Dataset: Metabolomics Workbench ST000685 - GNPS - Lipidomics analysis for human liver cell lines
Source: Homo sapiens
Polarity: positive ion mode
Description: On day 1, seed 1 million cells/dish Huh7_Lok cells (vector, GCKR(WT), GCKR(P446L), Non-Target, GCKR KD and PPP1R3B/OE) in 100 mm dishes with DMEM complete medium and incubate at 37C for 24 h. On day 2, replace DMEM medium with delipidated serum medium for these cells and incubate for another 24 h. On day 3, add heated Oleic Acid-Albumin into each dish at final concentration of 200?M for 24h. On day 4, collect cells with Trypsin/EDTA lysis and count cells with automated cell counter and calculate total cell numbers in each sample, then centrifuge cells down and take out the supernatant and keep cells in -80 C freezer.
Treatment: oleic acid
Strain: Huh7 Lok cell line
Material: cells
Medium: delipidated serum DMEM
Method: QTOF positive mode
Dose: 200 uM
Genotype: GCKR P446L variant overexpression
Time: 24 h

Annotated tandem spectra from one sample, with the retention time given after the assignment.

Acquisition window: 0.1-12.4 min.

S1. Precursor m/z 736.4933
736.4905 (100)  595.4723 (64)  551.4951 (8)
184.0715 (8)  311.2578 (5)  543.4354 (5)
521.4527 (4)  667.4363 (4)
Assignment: Ion formula C41H71NO8P+; adduct and structure open. Estimated probability 0.99. Retention time: 5.5 min.
Annotated peaks: 184.0715: C5H15NO4P+ | 311.2578: C19H35O3+ | 521.4527: C33H61O4+ | 595.4723: C39H63O4+ loss of C2H8NO4P | 667.4363: C37H64O8P+ loss of C4H7N | 736.4905: C41H71NO8P+ precursor

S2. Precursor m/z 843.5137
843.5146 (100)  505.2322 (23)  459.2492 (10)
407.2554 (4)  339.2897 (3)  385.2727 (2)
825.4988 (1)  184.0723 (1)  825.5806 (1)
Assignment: Likely formula C46H77O10P ([M+Na]+, ion C46H77NaO10P+). Estimated probability 0.98. Retention time: 5.1 min.
Annotated peaks: 339.2897: C21H39O3+ | 825.4988: C46H75NaO9P+ loss of H2O | 843.5146: C46H77NaO10P+ precursor

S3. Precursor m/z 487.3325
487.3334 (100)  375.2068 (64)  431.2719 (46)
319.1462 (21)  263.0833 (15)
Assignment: Likely formula C30H47O3P ([M+H]+, ion C30H48O3P+). Estimated probability 0.98. Retention time: 5.0 min.
Annotated peaks: 319.1462: C18H24O3P+ loss of C12H24 | 375.2068: C22H32O3P+ loss of C8H16 | 431.2719: C26H40O3P+ loss of C4H8 | 487.3334: C30H48O3P+ precursor
Ranked candidates for C30H47O3P [M+H]+: CCP(=O)(Oc1ccc(C(C)(C)C)cc1C(C)(C)C)Oc1ccc(C(C)(C)C)cc1C(C)(C)C (in silico) (8%) | bis(2,4-ditert-butyl-6-methylphenyl) hydrogen phosphite, Cc1cc(C(C)(C)C)cc(C(C)(C)C)c1OP(O)Oc1c(C)cc(C(C)(C)C)cc1C(C)(C)C (6%) | bis(2,4-ditert-butylphenyl) ethyl phosphite, CCOP(Oc1ccc(C(C)(C)C)cc1C(C)(C)C)Oc1ccc(C(C)(C)C)cc1C(C)(C)C (4%) | bis(2,6-ditert-butyl-4-methylphenyl) hydrogen phosphite, Cc1cc(C(C)(C)C)c(OP(O)Oc2c(C(C)(C)C)cc(C)cc2C(C)(C)C)c(C(C)(C)C)c1 (4%) | not listed (78%)

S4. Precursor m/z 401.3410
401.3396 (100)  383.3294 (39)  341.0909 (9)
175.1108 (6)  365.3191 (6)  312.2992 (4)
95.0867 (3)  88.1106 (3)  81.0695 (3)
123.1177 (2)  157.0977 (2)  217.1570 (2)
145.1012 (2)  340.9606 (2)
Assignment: Likely formula C27H44O2 ([M+H]+, ion C27H45O2+). Estimated probability 0.90. Retention time: 3.5 min.
Annotated peaks: 81.0695: C6H9+ | 123.1177: C9H15+ | 145.1012: C11H13+ | 175.1108: C12H15O+ | 217.1570: C15H21O+ loss of C12H24O | 365.3191: C27H41+ loss of 2 H2O | 383.3294: C27H43O+ loss of H2O | 401.3396: C27H45O2+ precursor
Ranked candidates for C27H44O2 [M+H]+: alfacalcidol, C=C1C(=CC=C2CCCC3(C)C2CCC3C(C)CCCC(C)C)CC(O)CC1O (35%) | cholesta-5,7-dien-3beta,25-diol, CC(CCCC(C)(C)O)C1CCC2C3=CC=C4CC(O)CCC4(C)C3CCC21C (5%) | 7-Oxocholesterol, CC(C)CCCC(C)C1CCC2C3C(=O)C=C4CC(O)CCC4(C)C3CCC12C (3%) | not listed (57%)

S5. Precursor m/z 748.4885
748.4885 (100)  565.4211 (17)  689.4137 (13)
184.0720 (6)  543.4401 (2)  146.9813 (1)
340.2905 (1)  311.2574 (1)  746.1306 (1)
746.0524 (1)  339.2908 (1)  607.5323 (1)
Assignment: Likely formula C40H72NO8P ([M+Na]+, ion C40H72NNaO8P+). Estimated probability 0.95. Retention time: 5.1 min.
Annotated peaks: 146.9813: C2H5NaO4P+ | 607.5323: C38H71O5+ loss of C2HNNaO3P | 689.4137: C37H63NaO8P+ loss of C3H9N | 748.4885: C40H72NNaO8P+ precursor

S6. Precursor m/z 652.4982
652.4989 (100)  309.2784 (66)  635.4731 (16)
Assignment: Likely formula C34H66O10 ([M+NH4]+, ion C34H70NO10+). Estimated probability 0.99. Retention time: 3.0 min.
Annotated peaks: 309.2784: C20H37O2+ | 635.4731: C34H67O10+ loss of NH3 | 652.4989: C34H70NO10+ precursor
Ranked candidates for C34H66O10 [M+NH4]+: CCCCCCCCC=CCCCCCCCC(=O)OCCOCCOCCOCCOCCOCCOCCOCCO (46%) | not listed (54%)

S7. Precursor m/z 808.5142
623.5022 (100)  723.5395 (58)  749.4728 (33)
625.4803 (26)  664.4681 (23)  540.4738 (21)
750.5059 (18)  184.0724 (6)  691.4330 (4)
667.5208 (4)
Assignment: phosphatidylserine; PS 38:6; C44H74NO10P; [M+H]+. Retention time: 5.3 min.
Annotated peaks: 664.4681: C38H67NO6P+ loss of C6H8O4 | 667.5208: C43H72O3P+ loss of CH3NO7 | 691.4330: C39H64O8P+ loss of C5H11NO2 | 749.4728: C42H70O9P+ loss of C2H5NO | 750.5059: C42H73NO8P+ loss of C2H2O2

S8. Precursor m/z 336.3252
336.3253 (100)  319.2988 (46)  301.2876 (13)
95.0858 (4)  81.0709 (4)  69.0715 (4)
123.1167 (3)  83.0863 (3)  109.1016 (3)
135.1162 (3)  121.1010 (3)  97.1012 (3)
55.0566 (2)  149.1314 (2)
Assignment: Ion formula C22H42NO+; adduct and structure open. Estimated probability 0.99. Retention time: 3.9 min.
Annotated peaks: 81.0709: C6H9+ | 83.0863: C6H11+ | 95.0858: C7H11+ | 97.1012: C7H13+ | 109.1016: C8H13+ | 121.1010: C9H13+ | 123.1167: C9H15+ | 135.1162: C10H15+ | 149.1314: C11H17+ loss of C11H25NO | 301.2876: C22H37+ loss of H2O + NH3 | 319.2988: C22H39O+ loss of NH3 | 336.3253: C22H42NO+ precursor

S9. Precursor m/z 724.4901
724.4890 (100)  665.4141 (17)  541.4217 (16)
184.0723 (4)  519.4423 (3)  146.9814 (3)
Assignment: Likely formula C38H72NO8P ([M+Na]+, ion C38H72NNaO8P+). Estimated probability 0.99. Retention time: 5.0 min.
Annotated peaks: 146.9814: C2H5NaO4P+ | 665.4141: C35H63NaO8P+ loss of C3H9N | 724.4890: C38H72NNaO8P+ precursor

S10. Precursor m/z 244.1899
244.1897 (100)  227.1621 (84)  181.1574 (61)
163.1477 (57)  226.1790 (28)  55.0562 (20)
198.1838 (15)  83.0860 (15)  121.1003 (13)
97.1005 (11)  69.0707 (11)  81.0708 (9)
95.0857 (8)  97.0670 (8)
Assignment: Ion formula C13H26NO3+; adduct and structure open. Class: Fatty Acyls. Estimated probability 1.00. Retention time: 3.3 min.
Annotated peaks: 69.0707: C5H9+ loss of C8H17NO3 | 81.0708: C6H9+ loss of C7H17NO3 | 83.0860: C6H11+ loss of C7H15NO3 | 95.0857: C7H11+ loss of C6H15NO3 | 97.1005: C7H13+ loss of C6H13NO3 | 121.1003: C9H13+ loss of C4H13NO3 | 163.1477: C12H19+ loss of CH7NO3 | 181.1574: C12H21O+ loss of CH5NO2 | 198.1838: C12H24NO+ loss of CH2O2 | 226.1790: C13H24NO2+ loss of H2O | 227.1621: C13H23O3+ loss of NH3 | 244.1897: C13H26NO3+ precursor
Ranked candidates for C13H25NO3 [M+H]+: 13-amino-13-oxotridecanoic acid, NC(=O)CCCCCCCCCCCC(=O)O (in silico) (11%) | not listed (89%)

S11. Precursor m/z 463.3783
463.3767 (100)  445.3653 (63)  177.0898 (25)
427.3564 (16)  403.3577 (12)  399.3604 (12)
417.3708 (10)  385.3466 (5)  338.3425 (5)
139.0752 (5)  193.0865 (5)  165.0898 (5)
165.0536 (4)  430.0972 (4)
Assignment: Likely formula C29H50O4 ([M+H]+, ion C29H51O4+). Estimated probability 0.86. Retention time: 5.5 min.
Annotated peaks: 139.0752: C8H11O2+ | 165.0536: C9H9O3+ | 165.0898: C10H13O2+ | 177.0898: C11H13O2+ | 193.0865: C11H13O3+ | 385.3466: C27H45O+ loss of C2H6O3 | 399.3604: C28H47O+ loss of CH2O2 + H2O | 403.3577: C27H47O2+ loss of C2H4O2 | 417.3708: C28H49O2+ loss of CH2O2 | 427.3564: C29H47O2+ loss of 2 H2O | 445.3653: C29H49O3+ loss of H2O | 463.3767: C29H51O4+ precursor
Ranked candidates for C29H50O4 [M+H]+: CC1=C(C)C(=O)C2(CCC(C)(O)CCCC(C)CCCC(C)CCCC(C)C)OC2(C)C1=O (12%) | Alpha-Tocospiro A, CC(=O)C1(O)C(C)=C(C)C(=O)C12CCC(C)(CCCC(C)CCCC(C)CCCC(C)C)O2 (11%) | CC1=C(CCC(C)(O)CCCC(C)CCCC(C)CCCC(C)C)C(=O)C2(C)OC2(C)C1=O (11%) | CC(=O)C12OC(C)(CCCC(C)CCCC(C)CCCC(C)C)CCC1(O)C(=O)C(C)=C2C (5%) | CC1=C2CCC(C)(CCCC(C)CCCC(C)CCCC(C)C)OC23OC3(C)C(C)(O)C1=O (3%) | not listed (58%)

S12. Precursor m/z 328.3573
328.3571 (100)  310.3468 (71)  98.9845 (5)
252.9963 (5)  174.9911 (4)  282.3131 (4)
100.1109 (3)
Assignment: Likely formula C21H45NO ([M+H]+, ion C21H46NO+). Estimated probability 0.98. Retention time: 4.0 min.
Annotated peaks: 100.1109: C6H14N+ | 282.3131: C19H40N+ loss of C2H6O | 310.3468: C21H44N+ loss of H2O | 328.3571: C21H46NO+ precursor

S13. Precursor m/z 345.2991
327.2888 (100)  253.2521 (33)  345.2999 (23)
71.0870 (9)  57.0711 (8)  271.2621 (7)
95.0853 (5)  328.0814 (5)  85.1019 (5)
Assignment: Ion formula C20H41O4+; adduct and structure open. Class: Glycerolipids. Estimated probability 1.00. Retention time: 3.1 min.
Annotated peaks: 57.0711: C4H9+ | 85.1019: C6H13+ | 95.0853: C7H11+ | 253.2521: C17H33O+ loss of C3H8O3 | 271.2621: C17H35O2+ loss of C3H6O2 | 327.2888: C20H39O3+ loss of H2O | 345.2999: C20H41O4+ precursor

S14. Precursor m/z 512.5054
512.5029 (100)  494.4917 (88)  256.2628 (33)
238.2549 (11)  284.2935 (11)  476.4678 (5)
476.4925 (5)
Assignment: Likely formula C32H65NO3 ([M+H]+, ion C32H66NO3+). Estimated probability 0.99. Retention time: 5.5 min.
Annotated peaks: 256.2628: C16H34NO+ | 284.2935: C18H38NO+ | 494.4917: C32H64NO2+ loss of H2O | 512.5029: C32H66NO3+ precursor

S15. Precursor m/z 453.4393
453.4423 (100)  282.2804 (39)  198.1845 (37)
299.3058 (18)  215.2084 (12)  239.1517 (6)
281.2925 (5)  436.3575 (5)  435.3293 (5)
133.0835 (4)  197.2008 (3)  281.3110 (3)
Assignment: Likely formula C28H56N2O2 ([M+H]+, ion C28H57N2O2+). Estimated probability 0.96. Retention time: 5.1 min.
Annotated peaks: 197.2008: C12H25N2+ | 198.1845: C12H24NO+ | 281.2925: C18H37N2+ loss of C10H20O2 | 282.2804: C18H36NO+ loss of C10H21NO | 299.3058: C18H39N2O+ loss of C10H18O | 453.4423: C28H57N2O2+ precursor
Ranked candidates for C28H56N2O2 [M+H]+: CCCCCCCCCCCCCCCC(=O)NCCNC(=O)CCCCCCCCC (in silico) (21%) | not listed (79%)

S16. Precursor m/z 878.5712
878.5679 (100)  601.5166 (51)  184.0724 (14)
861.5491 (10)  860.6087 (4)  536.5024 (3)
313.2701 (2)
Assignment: Ion formula C45H85NO13P+; adduct and structure open. Estimated probability 0.95. Retention time: 5.7 min.
Annotated peaks: 184.0724: C5H15NO4P+ | 536.5024: C34H66NO3+ | 601.5166: C39H69O4+ | 861.5491: C45H82O13P+ loss of NH3 | 878.5679: C45H85NO13P+ precursor

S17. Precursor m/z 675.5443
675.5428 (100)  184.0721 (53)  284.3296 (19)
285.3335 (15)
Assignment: [M+H]+ of SM 32:1;O2, C37H75N2O6P (rule-based lipid annotation). Only the total of carbons and double bonds is known. Retention time: 5.0 min.
Annotated peaks: 184.0721: C5H15NO4P+ | 284.3296: C19H42N+ | 675.5428: C37H76N2O6P+ precursor

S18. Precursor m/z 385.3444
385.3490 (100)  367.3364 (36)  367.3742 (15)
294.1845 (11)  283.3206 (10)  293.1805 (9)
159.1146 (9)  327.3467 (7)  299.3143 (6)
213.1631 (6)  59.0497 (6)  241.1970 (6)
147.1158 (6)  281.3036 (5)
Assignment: Ion formula C27H45O+; adduct and structure open. Estimated probability 0.96. Retention time: 5.6 min.
Annotated peaks: 59.0497: C3H7O+ | 147.1158: C11H15+ | 213.1631: C16H21+ loss of C11H24O | 367.3364: C27H43+ loss of H2O | 385.3490: C27H45O+ precursor

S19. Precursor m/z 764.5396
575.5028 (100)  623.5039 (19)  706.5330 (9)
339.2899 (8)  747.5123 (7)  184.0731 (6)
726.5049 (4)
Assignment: phosphatidylglycerol (or its isomer BMP); PG 34:2; C40H75O10P; [M+NH4]+. Retention time: 5.4 min.
Annotated peaks: 339.2899: C21H39O3+ | 575.5028: C37H67O4+ loss of C3H12NO6P | 706.5330: C38H77NO8P+ loss of C2H2O2 | 747.5123: C40H76O10P+ loss of NH3

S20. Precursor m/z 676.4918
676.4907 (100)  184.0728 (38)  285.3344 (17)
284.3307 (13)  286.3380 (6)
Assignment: Lipid: PC 28:1 (C36H70NO8P, [M+H]+). Retention time: 4.8 min.
Annotated peaks: 184.0728: C5H15NO4P+ | 284.3307: C19H42N+ | 676.4907: C36H71NO8P+ precursor

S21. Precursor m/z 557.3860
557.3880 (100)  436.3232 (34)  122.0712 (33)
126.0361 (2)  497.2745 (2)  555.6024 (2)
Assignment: Likely formula C32H53N4O2S ([M]+, ion C32H53N4O2S+). Estimated probability 0.95. Retention time: 3.3 min.
Annotated peaks: 122.0712: C6H8N3+ | 126.0361: C6H8NS+ | 557.3880: C32H53N4O2S+ precursor
Ranked candidates for C32H53N4O2S [M]+: CCCCCCCCC=CCCCCCCCCCC(=O)OCCc1sc[n+](Cc2cnc(C)nc2N)c1C (in silico) (12%) | CCCCCCCCC=CCCCCCCCCCC(=O)Nc1nc(C)ncc1C[n+]1csc(CCO)c1C (in silico) (8%) | not listed (80%)

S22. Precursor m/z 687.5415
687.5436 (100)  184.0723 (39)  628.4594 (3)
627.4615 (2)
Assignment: sphingomyelin; SM 33:2;O2; C38H75N2O6P; [M+H]+. Sum composition; the individual chains are not resolved. Retention time: 5.0 min.
Annotated peaks: 184.0723: C5H15NO4P+ | 687.5436: C38H76N2O6P+ precursor

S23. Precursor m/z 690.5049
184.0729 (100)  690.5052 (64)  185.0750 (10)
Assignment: Fragments are those of a phosphatidylcholine. Mass fits PC 29:1, C37H72NO8P, as [M+H]+. Retention time: 5.4 min.
Annotated peaks: 184.0729: C5H15NO4P+ | 690.5052: C37H73NO8P+ precursor

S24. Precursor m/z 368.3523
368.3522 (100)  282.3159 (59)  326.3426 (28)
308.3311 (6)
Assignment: Ion formula C23H46NO2+; adduct and structure open. Estimated probability 0.98. Retention time: 5.5 min.
Annotated peaks: 282.3159: C19H40N+ loss of C4H6O2 | 308.3311: C21H42N+ loss of C2H4O2 | 326.3426: C21H44NO+ loss of C2H2O | 368.3522: C23H46NO2+ precursor

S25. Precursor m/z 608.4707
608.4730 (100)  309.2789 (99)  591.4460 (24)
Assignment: Likely formula C32H62O9 ([M+NH4]+, ion C32H66NO9+). Class: Fatty Acyls. Estimated probability 1.00. Retention time: 3.0 min.
Annotated peaks: 309.2789: C20H37O2+ | 591.4460: C32H63O9+ loss of NH3 | 608.4730: C32H66NO9+ precursor
Ranked candidates for C32H62O9 [M+NH4]+: CCCCCCCCC=CCCCCCCCC(=O)OCCOCCOCCOCCOCCOCCOCCO (in silico) (16%) | not listed (84%)

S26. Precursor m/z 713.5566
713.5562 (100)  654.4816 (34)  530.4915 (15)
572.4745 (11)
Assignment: [M+Na]+ of SM 33:0;O2, C38H79N2O6P. Estimated probability 0.94. Retention time: 5.8 min.
Annotated peaks: 654.4816: C35H70NNaO6P+ loss of C3H9N | 713.5562: C38H79N2NaO6P+ precursor

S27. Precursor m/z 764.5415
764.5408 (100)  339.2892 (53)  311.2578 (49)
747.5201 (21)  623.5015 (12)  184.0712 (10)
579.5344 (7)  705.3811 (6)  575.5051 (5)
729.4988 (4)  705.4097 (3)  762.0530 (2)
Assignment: Ion formula probably C40H79NO10P+. Retention time: 5.1 min.
Annotated peaks: 311.2578: C19H35O3+ | 339.2892: C21H39O3+ | 575.5051: C37H67O4+ loss of C3H12NO6P | 579.5344: C37H71O4+ loss of C3H8NO6P | 623.5015: C34H72O7P+ loss of C6H7NO3 | 729.4988: C40H74O9P+ loss of H2O + NH3 | 747.5201: C40H76O10P+ loss of NH3 | 764.5408: C40H79NO10P+ precursor

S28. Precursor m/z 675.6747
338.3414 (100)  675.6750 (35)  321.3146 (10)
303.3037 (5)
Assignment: Ion formula C44H87N2O2+; adduct and structure open. Estimated probability 0.98. Retention time: 4.5 min.
Annotated peaks: 303.3037: C22H39+ | 321.3146: C22H41O+ | 338.3414: C22H44NO+ | 675.6750: C44H87N2O2+ precursor

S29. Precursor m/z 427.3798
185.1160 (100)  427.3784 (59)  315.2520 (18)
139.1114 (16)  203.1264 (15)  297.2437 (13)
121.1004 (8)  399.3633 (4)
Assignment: Likely formula C26H50O4 ([M+H]+, ion C26H51O4+). Estimated probability 0.98. Retention time: 5.5 min.
Annotated peaks: 121.1004: C9H13+ | 139.1114: C9H15O+ | 185.1160: C10H17O3+ | 203.1264: C10H19O4+ | 297.2437: C18H33O3+ loss of C8H18O | 315.2520: C18H35O4+ loss of C8H16 | 427.3784: C26H51O4+ precursor
Ranked candidates for C26H50O4 [M+H]+: Dioctyl sebacate, CCCCCCCCOC(=O)CCCCCCCCC(=O)OCCCCCCCC (30%) | bis (2ethylhexyl) sebacate, CCCCC(CC)COC(=O)CCCCCCCCC(=O)OCC(CC)CCCC (14%) | bis(6-methylheptyl) decanedioate, CC(C)CCCCCOC(=O)CCCCCCCCC(=O)OCCCCCC(C)C (4%) | not listed (52%)

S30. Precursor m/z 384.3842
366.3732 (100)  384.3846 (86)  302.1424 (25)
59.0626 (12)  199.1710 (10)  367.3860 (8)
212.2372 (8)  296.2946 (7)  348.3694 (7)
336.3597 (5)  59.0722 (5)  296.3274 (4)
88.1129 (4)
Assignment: Ion formula C24H50NO2+; adduct and structure open. Estimated probability 0.91. Retention time: 4.9 min.
Annotated peaks: 88.1129: C5H14N+ | 212.2372: C14H30N+ loss of C10H20O2 | 296.2946: C19H38NO+ loss of C5H12O | 336.3597: C23H46N+ loss of CH4O2 | 366.3732: C24H48NO+ loss of H2O | 384.3846: C24H50NO2+ precursor

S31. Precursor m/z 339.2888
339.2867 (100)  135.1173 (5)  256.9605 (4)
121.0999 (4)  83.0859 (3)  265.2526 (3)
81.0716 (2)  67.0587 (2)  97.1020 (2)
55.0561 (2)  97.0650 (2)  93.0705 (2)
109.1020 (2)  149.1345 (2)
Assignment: Ion formula C21H39O3+; adduct and structure open. Estimated probability 0.98. Retention time: 5.4 min.
Annotated peaks: 83.0859: C6H11+ | 93.0705: C7H9+ | 97.0650: C6H9O+ | 97.1020: C7H13+ | 109.1020: C8H13+ | 121.0999: C9H13+ | 135.1173: C10H15+ | 265.2526: C18H33O+ loss of C3H6O2 | 339.2867: C21H39O3+ precursor

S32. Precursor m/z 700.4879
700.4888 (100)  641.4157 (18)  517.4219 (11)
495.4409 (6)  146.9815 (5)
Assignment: C36H72NO8P, seen as [M+Na]+: PC 28:0. Retention time: 5.3 min.
Annotated peaks: 146.9815: C2H5NaO4P+ | 641.4157: C33H63NaO8P+ loss of C3H9N | 700.4888: C36H72NNaO8P+ precursor

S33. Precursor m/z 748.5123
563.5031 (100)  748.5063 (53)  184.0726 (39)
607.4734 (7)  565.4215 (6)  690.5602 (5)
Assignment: Fragments are those of a phosphatidylserine. Mass fits PS 33:1, C39H74NO10P, as [M+H]+. Only the total of carbons and double bonds is known. Retention time: 5.5 min.
Annotated peaks: 563.5031: C36H67O4+ loss of C3H8NO6P | 748.5063: C39H75NO10P+ precursor
